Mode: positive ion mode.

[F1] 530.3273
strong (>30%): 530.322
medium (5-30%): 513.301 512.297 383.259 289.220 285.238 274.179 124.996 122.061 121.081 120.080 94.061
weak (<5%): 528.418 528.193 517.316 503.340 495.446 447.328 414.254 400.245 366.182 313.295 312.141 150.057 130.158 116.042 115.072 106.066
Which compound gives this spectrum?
Formula only (level 4): ion C23H44N7O7+; adduct uncertain. It comes off at 23.0 min.
Peak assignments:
106.066 C7H8N+
120.080 C8H10N+
122.061 C7H8NO+
124.996 C4HN2O3+
130.158 C8H20N+
289.220 C13H29N4O3+
313.295 C17H37N4O+
447.328 C20H43N6O5+ (loss of C3HNO2)
513.301 C23H41N6O7+ (loss of NH3)
530.322 precursor

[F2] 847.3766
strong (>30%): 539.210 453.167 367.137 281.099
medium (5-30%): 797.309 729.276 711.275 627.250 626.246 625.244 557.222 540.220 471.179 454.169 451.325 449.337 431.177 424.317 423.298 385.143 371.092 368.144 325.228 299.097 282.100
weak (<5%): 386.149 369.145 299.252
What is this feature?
No confident match or formula. It comes off at 25.6 min.

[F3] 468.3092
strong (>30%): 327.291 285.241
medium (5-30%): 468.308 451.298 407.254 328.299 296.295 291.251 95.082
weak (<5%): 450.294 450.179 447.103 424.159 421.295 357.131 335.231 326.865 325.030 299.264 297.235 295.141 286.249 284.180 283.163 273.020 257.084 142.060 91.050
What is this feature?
Fragments are those of a lysophosphatidylethanolamine. Mass fits LPE 17:0, C22H46NO7P, as [M+H]+. It comes off at 23.5 min.
Peak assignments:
285.241 C17H33O3+ (loss of C5H14NO4P)
291.251 C16H35O4+ (loss of C6H12NO3P)
296.295 C19H38NO+ (loss of C3H9O6P)
327.291 C20H39O3+ (loss of C2H8NO4P)
407.254 C20H40O6P+ (loss of C2H7NO)
468.308 precursor

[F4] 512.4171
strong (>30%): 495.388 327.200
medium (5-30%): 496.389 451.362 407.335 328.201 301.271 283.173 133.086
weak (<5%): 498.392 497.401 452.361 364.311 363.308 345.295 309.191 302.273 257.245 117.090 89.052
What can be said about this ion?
Ion C26H58NO8+, likely [M+NH4]+ of C26H54O8; structure open. It comes off at 27.2 min.
Peak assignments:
133.086 C6H13O3+
283.173 C12H27O7+
327.200 C14H31O8+ (loss of C12H27N)
407.335 C22H47O6+ (loss of C4H11NO2)
451.362 C24H51O7+ (loss of C2H7NO)
495.388 C26H55O8+ (loss of NH3)
Ranked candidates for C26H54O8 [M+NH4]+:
Dodecylheptaglycol, CCCCCCCCCCCCOCCOCCOCCOCCOCCOCCOCCO: 0.57
other: 0.43

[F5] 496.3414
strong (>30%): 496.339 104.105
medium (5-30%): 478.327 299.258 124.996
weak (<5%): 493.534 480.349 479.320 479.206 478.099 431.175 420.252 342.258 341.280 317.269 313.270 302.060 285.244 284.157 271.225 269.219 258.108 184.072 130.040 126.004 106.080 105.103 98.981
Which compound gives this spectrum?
The ion is C24H51NO7P+. It comes off at 22.4 min.
Peak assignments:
104.105 C5H14NO+
258.108 C8H21NO6P+
285.244 C17H33O3+
299.258 C18H35O3+ (loss of C6H16NO4P)
313.270 C19H37O3+ (loss of C5H14NO4P)
317.269 C18H37O4+ (loss of C6H14NO3P)
478.327 C24H49NO6P+ (loss of H2O)
496.339 precursor

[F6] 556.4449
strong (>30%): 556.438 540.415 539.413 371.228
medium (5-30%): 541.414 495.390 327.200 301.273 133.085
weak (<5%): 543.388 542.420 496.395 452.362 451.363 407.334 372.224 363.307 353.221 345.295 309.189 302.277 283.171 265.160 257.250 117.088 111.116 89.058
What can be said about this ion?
Ion C28H62NO9+, likely [M+NH4]+ of C28H58O9; structure open. It comes off at 27.1 min.
Peak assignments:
133.085 C6H13O3+
301.273 C18H37O3+
327.200 C14H31O8+
371.228 C16H35O9+ (loss of C12H27N)
372.224 C15H34NO9+ (loss of C13H28)
451.363 C24H51O7+ (loss of C4H11NO2)
495.390 C26H55O8+ (loss of C2H7NO)
539.413 C28H59O9+ (loss of NH3)
556.438 precursor
Ranked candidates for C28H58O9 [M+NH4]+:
Octaethylene glycol monododecyl ether, CCCCCCCCCCCCOCCOCCOCCOCCOCCOCCOCCOCCO: 0.53
other: 0.47

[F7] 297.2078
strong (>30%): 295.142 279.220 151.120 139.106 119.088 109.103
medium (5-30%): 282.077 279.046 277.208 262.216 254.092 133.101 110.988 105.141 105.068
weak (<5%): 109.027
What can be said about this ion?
No annotation. It comes off at 22.6 min.

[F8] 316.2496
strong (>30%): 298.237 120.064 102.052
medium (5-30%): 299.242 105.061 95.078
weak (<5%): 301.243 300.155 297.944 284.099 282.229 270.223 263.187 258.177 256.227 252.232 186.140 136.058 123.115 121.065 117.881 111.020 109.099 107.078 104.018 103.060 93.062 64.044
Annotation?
The ion is C17H34NO4+. It comes off at 21.5 min.
Peak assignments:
109.099 C8H13+
120.064 C4H10NO3+ (loss of C13H24O)
298.237 C17H32NO3+ (loss of H2O)

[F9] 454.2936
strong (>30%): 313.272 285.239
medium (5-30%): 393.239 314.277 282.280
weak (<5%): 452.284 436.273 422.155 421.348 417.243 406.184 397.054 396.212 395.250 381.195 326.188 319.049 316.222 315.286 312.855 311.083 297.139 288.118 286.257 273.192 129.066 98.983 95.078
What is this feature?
Lipid: LPE 16:0 (C21H44NO7P, [M+H]+). It comes off at 22.2 min.
Peak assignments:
282.280 C18H36NO+ (loss of C3H9O6P)
285.239 C17H33O3+ (loss of C4H12NO4P)
313.272 C19H37O3+ (loss of C2H8NO4P)
393.239 C19H38O6P+ (loss of C2H7NO)

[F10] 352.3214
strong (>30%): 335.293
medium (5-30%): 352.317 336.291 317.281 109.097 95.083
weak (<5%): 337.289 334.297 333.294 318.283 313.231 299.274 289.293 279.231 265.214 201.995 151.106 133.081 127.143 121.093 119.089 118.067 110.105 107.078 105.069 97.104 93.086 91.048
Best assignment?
The ion is C22H42NO2+. It comes off at 27.8 min.
Peak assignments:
95.083 C7H11+
317.281 C22H37O+ (loss of H2O + NH3)
335.293 C22H39O2+ (loss of NH3)
336.291 C21H38NO2+ (loss of CH4)
352.317 precursor

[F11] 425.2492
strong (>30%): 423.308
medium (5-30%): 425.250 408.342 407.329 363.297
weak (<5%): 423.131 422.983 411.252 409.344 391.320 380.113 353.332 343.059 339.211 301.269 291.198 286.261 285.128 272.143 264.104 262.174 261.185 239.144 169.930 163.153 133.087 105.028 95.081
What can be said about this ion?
No confident match or formula. It comes off at 25.8 min.

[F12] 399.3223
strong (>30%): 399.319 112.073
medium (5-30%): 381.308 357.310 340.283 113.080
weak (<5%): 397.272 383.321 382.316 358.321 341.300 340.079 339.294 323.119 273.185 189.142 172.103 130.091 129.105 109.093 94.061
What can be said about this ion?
Formula only (level 4): C22H42N2O4, [M+H]+. It comes off at 21.5 min.
Peak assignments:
112.073 C6H10NO+
340.283 C20H38NO3+ (loss of C2H5NO)
357.310 C20H41N2O3+ (loss of C2H2O)
381.308 C22H41N2O3+ (loss of H2O)
399.319 precursor

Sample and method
Organism or sample type: Bacteria (unidentified marine isolate)
Instrument: micrOTOF-Q II
Preparation in this study: Cultures in A1 liquid medium extracted with ethyl acetate; reverse phase C18 LC-MS on micrOTOF-Q II, electrospray positive mode.
Material: bacterial culture extract
Insecticidal activity class: B
Method: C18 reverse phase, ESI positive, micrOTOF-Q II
Medium: A1 liquid medium
Extract: ethyl acetate
Study: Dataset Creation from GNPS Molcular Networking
Tags: Marine, Bacteria
Repository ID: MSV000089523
